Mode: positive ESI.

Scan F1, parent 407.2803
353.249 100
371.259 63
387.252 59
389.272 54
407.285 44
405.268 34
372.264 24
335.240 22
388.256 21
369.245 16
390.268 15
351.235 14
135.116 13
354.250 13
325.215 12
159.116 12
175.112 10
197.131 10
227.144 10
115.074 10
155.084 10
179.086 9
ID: Composition C24H39O5+; not identified further. Observed at 302 s.
Peaks:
135.116 = C10H15+
175.112 = C12H15O+
179.086 = C14H11+
197.131 = C15H17+
325.215 = C22H29O2+ (C2H10O3 lost)
353.249 = C24H33O2+ (3 H2O lost)
371.259 = C24H35O3+ (2 H2O lost)
389.272 = C24H37O4+ (H2O lost)

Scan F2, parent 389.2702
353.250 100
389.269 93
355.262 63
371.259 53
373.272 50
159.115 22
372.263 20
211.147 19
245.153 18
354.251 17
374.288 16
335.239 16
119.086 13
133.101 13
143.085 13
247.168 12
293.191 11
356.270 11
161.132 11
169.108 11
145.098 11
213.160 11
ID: Composition C24H37O4+; not identified further. Observed at 299 s.
Peaks:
119.086 = C9H11+
133.101 = C10H13+
143.085 = C11H11+
161.132 = C12H17+
211.147 = C16H19+
245.153 = C16H21O2+
247.168 = C16H23O2+
293.191 = C21H25O+ (C3H12O3 lost)
335.239 = C24H31O+ (3 H2O lost)
353.250 = C24H33O2+ (2 H2O lost)
371.259 = C24H35O3+ (H2O lost)
389.269 = C24H37O4+ precursor

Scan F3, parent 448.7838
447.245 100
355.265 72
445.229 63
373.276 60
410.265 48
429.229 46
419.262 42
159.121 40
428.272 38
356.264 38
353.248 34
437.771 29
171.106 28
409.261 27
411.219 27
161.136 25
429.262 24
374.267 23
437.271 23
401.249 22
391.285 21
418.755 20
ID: Not annotated. Observed at 313 s.

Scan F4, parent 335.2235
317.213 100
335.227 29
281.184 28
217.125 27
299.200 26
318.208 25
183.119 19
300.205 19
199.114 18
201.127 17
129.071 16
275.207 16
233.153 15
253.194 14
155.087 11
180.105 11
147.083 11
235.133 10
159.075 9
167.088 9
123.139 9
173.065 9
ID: Composition C20H31O4+; not identified further. Observed at 356 s.
Peaks:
129.071 = C10H9+
155.087 = C12H11+
201.127 = C14H17O+
233.153 = C15H21O2+
235.133 = C14H19O3+
253.194 = C19H25+ (CH6O4 lost)
299.200 = C20H27O2+ (2 H2O lost)
317.213 = C20H29O3+ (H2O lost)

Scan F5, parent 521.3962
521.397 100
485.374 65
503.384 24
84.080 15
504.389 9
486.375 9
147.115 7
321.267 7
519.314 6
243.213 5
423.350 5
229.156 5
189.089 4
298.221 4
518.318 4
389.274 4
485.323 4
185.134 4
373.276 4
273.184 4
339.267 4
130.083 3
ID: C30H53N2O5+; most likely C30H52N2O5 as [M+H]+. No structure assigned. Observed at 313 s.
Peaks:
84.080 = C5H10N+
229.156 = C11H21N2O3+
273.184 = C18H25O2+
339.267 = C19H35N2O3+
373.276 = C24H37O3+
485.374 = C30H49N2O3+ (2 H2O lost)
503.384 = C30H51N2O4+ (H2O lost)
521.397 = C30H53N2O5+ precursor
Structure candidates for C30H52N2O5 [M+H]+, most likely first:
10% Lys-DCA, CC(CCC(=O)NC(CCCCN)C(=O)O)C1CCC2C3CCC4CC(O)CCC4(C)C3CC(O)C12C
5% CC(CCC(=O)NC(CCCCN)C(=O)O)C1CCC2C3C(O)CC4CCCCC4(C)C3CC(O)C12C (in silico)
5% Lys-CDCA, CC(CCC(=O)NC(CCCCN)C(=O)O)C1CCC2C3C(O)CC4CC(O)CCC4(C)C3CCC12C
80% other

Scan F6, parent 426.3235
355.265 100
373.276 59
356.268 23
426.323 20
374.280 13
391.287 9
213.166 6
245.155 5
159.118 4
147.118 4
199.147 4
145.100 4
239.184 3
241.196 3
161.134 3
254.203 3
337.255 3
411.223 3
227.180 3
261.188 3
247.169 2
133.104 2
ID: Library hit: cholic acid; C24H40O5; [M+NH4]+; CC(CCC(=O)O)C1CCC2C3C(O)CC4CC(O)CCC4(C)C3CC(O)C12C. Observed at 342 s.
Peaks:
145.100 = C11H13+
147.118 = C11H15+
159.118 = C12H15+
199.147 = C15H19+
227.180 = C17H23+
337.255 = C24H33O+ (H11NO4 lost)
355.265 = C24H35O2+ (H9NO3 lost)
373.276 = C24H37O3+ (2 H2O + NH3 lost)
391.287 = C24H39O4+ (H2O + NH3 lost)
426.323 = C24H44NO5+ precursor

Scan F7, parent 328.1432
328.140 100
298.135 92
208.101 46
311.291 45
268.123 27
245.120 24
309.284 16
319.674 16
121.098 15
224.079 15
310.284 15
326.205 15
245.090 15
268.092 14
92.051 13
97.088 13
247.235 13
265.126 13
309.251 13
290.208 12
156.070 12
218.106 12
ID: Unknown. Observed at 336 s.

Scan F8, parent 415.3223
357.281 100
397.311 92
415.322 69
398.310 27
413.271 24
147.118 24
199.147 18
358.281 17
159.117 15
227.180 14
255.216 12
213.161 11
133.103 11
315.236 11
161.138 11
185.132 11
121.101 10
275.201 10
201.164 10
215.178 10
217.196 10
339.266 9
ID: Composition C27H43O3+; not identified further. Observed at 351 s.
Peaks:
121.101 = C9H13+
147.118 = C11H15+
159.117 = C12H15+
185.132 = C14H17+
199.147 = C15H19+
201.164 = C15H21+
215.178 = C16H23+
217.196 = C16H25+
227.180 = C17H23+
275.201 = C18H27O2+
339.266 = C24H35O+ (C3H8O2 lost)
357.281 = C24H37O2+ (C3H6O lost)
397.311 = C27H41O2+ (H2O lost)
415.322 = C27H43O3+ precursor

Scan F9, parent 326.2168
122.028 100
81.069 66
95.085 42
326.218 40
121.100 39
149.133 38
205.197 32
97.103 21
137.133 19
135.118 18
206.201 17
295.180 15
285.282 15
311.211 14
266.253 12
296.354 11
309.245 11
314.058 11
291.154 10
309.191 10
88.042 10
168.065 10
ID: Composition C18H32NO2S+; not identified further. Observed at 370 s.
Peaks:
81.069 = C6H9+
95.085 = C7H11+
121.100 = C9H13+
122.028 = C3H8NO2S+
135.118 = C10H15+
137.133 = C10H17+
149.133 = C11H17+
309.191 = C18H29O2S+ (NH3 lost)
326.218 = C18H32NO2S+ precursor
Structure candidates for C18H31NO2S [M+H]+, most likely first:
21% S-farnesylcysteine, CC(C)=CCCC(C)=CCCC(C)=CCSCC(N)C(=O)O
18% CC(C)=CCCC(C)=CCCC(C)=CCNC(CS)C(=O)O
6% CC(C)=CCCC(C)=CCCC(C)=CCSCCC(=O)NO
55% other

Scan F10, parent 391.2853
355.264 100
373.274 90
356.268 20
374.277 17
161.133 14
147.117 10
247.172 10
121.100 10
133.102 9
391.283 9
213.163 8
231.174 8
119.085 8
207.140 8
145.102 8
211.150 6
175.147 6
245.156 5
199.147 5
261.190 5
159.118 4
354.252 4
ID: Composition C24H39O4+; not identified further. Class: Steroids and steroid derivatives. Observed at 340 s.
Peaks:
119.085 = C9H11+
121.100 = C9H13+
133.102 = C10H13+
145.102 = C11H13+
147.117 = C11H15+
159.118 = C12H15+
161.133 = C12H17+
175.147 = C13H19+
199.147 = C15H19+
213.163 = C16H21+
231.174 = C16H23O+
355.264 = C24H35O2+ (2 H2O lost)
373.274 = C24H37O3+ (H2O lost)
391.283 = C24H39O4+ precursor

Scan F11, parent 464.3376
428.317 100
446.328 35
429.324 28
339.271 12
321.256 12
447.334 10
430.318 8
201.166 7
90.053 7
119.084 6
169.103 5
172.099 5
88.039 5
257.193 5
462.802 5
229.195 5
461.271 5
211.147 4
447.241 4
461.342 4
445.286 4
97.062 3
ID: C27H46NO5+; most likely C27H45NO5 as [M+H]+. No structure assigned. Observed at 374 s.
Peaks:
88.039 = C3H6NO2+
119.084 = C9H11+
211.147 = C16H19+
229.195 = C17H25+
321.256 = C24H33+
428.317 = C27H42NO3+ (2 H2O lost)
446.328 = C27H44NO4+ (H2O lost)
Structure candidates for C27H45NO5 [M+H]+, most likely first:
7% CC(CCC(=O)N(C)CC(=O)O)C1CCC2C3CCC4CC(O)CCC4(C)C3CC(O)C12C
3% Sarcoursodeoxycholic acid, CC(CCC(=O)N(C)CC(=O)O)C1CCC2C3C(O)CC4CC(O)CCC4(C)C3CCC12C
90% other

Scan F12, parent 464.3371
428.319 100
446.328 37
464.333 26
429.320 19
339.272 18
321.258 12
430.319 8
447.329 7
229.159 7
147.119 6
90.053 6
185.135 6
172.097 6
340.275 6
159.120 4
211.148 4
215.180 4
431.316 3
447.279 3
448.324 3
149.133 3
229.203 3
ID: C27H45NO5, [M+H]+: Ala-DCA or an isomer (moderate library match). CC(NC(=O)CCC(C)C1CCC2C3CCC4CC(O)CCC4(C)C3CC(O)C12C)C(=O)O The spectrum does not separate it from Alanine conjugated chenodeoxycholic acid (CC(NC(=O)CCC(C)C1CCC2C3C(O)CC4CC(O)CCC4(C)C3CCC12C)C(=O)O). Observed at 372 s.
Peaks:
149.133 = C11H17+
172.097 = C8H14NO3+
211.148 = C16H19+
215.180 = C16H23+
229.159 = C16H21O+
321.258 = C24H33+
428.319 = C27H42NO3+ (2 H2O lost)
446.328 = C27H44NO4+ (H2O lost)
464.333 = C27H46NO5+ precursor

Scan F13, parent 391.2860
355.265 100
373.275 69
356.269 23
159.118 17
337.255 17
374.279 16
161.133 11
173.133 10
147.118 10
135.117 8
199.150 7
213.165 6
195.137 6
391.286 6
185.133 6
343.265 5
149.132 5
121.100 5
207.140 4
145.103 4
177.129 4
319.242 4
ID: Composition C24H39O4+; not identified further. Observed at 307 s.
Peaks:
121.100 = C9H13+
135.117 = C10H15+
149.132 = C11H17+
159.118 = C12H15+
161.133 = C12H17+
173.133 = C13H17+
185.133 = C14H17+
195.137 = C12H19O2+
207.140 = C13H19O2+
213.165 = C16H21+
319.242 = C24H31+ (H8O4 lost)
337.255 = C24H33O+ (3 H2O lost)
343.265 = C23H35O2+ (CH4O2 lost)
355.265 = C24H35O2+ (2 H2O lost)
373.275 = C24H37O3+ (H2O lost)
391.286 = C24H39O4+ precursor

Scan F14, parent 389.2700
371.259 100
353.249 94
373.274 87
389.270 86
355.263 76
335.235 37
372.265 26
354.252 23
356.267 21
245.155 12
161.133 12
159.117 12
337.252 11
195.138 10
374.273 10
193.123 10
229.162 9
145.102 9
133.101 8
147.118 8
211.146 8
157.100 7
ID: Composition C24H37O4+; not identified further. Observed at 316 s.
Peaks:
133.101 = C10H13+
145.102 = C11H13+
147.118 = C11H15+
157.100 = C12H13+
159.117 = C12H15+
161.133 = C12H17+
193.123 = C12H17O2+
195.138 = C12H19O2+
245.155 = C16H21O2+
335.235 = C24H31O+ (3 H2O lost)
353.249 = C24H33O2+ (2 H2O lost)
371.259 = C24H35O3+ (H2O lost)
389.270 = C24H37O4+ precursor

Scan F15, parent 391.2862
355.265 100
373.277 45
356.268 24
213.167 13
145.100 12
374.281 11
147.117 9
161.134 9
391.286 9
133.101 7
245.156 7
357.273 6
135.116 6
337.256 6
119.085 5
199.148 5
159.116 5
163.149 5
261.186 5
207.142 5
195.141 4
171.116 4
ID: Composition C24H39O4+; not identified further. Class: Steroids and steroid derivatives. Observed at 343 s.
Peaks:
119.085 = C9H11+
133.101 = C10H13+
135.116 = C10H15+
145.100 = C11H13+
147.117 = C11H15+
159.116 = C12H15+
161.134 = C12H17+
163.149 = C12H19+
171.116 = C13H15+
199.148 = C15H19+
261.186 = C17H25O2+
355.265 = C24H35O2+ (2 H2O lost)
373.277 = C24H37O3+ (H2O lost)
391.286 = C24H39O4+ precursor

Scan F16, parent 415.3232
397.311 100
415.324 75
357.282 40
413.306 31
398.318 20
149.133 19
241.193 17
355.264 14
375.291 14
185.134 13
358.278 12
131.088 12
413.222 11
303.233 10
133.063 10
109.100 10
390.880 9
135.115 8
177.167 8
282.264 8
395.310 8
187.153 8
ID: Composition C27H43O3+; not identified further. Observed at 350 s.
Peaks:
109.100 = C8H13+
149.133 = C11H17+
241.193 = C18H25+
303.233 = C20H31O2+
355.264 = C24H35O2+ (C3H8O lost)
375.291 = C24H39O3+ (C3H4 lost)
397.311 = C27H41O2+ (H2O lost)
415.324 = C27H43O3+ precursor

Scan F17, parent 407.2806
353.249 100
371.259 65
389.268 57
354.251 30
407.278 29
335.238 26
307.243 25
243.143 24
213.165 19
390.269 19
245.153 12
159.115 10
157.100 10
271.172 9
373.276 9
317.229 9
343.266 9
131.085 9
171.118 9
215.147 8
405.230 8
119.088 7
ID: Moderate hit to 3-alpha-7-beta-12-keto, CC(CCC(=O)O)C1CCC2C3C(O)CC4CC(O)CCC4(C)C3CC(=O)C12C; C24H38O5 as [M+H]+. The formula is firmer than the structure. Observed at 315 s.
Peaks:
131.085 = C10H11+
157.100 = C12H13+
171.118 = C13H15+
213.165 = C16H21+
245.153 = C16H21O2+
307.243 = C23H31+
335.238 = C24H31O+ (H8O4 lost)
353.249 = C24H33O2+ (3 H2O lost)
371.259 = C24H35O3+ (2 H2O lost)
389.268 = C24H37O4+ (H2O lost)
407.278 = C24H39O5+ precursor

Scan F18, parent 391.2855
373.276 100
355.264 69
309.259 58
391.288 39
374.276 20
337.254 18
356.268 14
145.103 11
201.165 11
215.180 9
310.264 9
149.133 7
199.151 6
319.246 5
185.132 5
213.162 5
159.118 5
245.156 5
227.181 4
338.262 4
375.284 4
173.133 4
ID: Level 3: C24H38O4 | [M+H]+ | 12-Ketolithocholic acid or isomer | CC(CCC(=O)O)C1CCC2C3CCC4CC(O)CCC4(C)C3CC(=O)C12C. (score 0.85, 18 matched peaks). Observed at 377 s.
Peaks:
149.133 = C11H17+
201.165 = C15H21+
215.180 = C16H23+
227.181 = C17H23+
245.156 = C16H21O2+
309.259 = C23H33+ (CH6O4 lost)
337.254 = C24H33O+ (3 H2O lost)
355.264 = C24H35O2+ (2 H2O lost)
373.276 = C24H37O3+ (H2O lost)
391.288 = C24H39O4+ precursor

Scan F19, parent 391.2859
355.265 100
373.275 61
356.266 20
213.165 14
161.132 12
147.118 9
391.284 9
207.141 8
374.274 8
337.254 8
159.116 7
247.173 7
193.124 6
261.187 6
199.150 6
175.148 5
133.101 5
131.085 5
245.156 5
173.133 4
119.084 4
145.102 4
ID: Composition C24H39O4+; not identified further. Observed at 341 s.
Peaks:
131.085 = C10H11+
133.101 = C10H13+
145.102 = C11H13+
147.118 = C11H15+
159.116 = C12H15+
161.132 = C12H17+
173.133 = C13H17+
175.148 = C13H19+
213.165 = C16H21+
337.254 = C24H33O+ (3 H2O lost)
355.265 = C24H35O2+ (2 H2O lost)
373.275 = C24H37O3+ (H2O lost)
391.284 = C24H39O4+ precursor

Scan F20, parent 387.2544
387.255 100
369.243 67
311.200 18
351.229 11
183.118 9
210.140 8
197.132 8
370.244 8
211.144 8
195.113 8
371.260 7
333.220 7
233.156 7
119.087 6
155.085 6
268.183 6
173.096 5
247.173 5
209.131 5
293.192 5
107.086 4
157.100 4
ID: Composition C24H35O4+; not identified further. Observed at 353 s.
Peaks:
107.086 = C8H11+
155.085 = C12H11+
157.100 = C12H13+
173.096 = C12H13O+
183.118 = C14H15+
197.132 = C15H17+
209.131 = C16H17+
293.192 = C21H25O+ (C3H10O3 lost)
311.200 = C21H27O2+ (C3H8O2 lost)
333.220 = C24H29O+ (3 H2O lost)
351.229 = C24H31O2+ (2 H2O lost)
369.243 = C24H33O3+ (H2O lost)
387.255 = C24H35O4+ precursor

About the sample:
Sample origin: Mus musculus
Mass spectrometer: maXis
Treatment: high-fat diet
Extract: ethanol-water (9:1)
Genotype: Iga knockout
Strain: C57Bl/6
Time: 11 months
Material: feces
Health: obese no IgA
Antibiotics: none
Method: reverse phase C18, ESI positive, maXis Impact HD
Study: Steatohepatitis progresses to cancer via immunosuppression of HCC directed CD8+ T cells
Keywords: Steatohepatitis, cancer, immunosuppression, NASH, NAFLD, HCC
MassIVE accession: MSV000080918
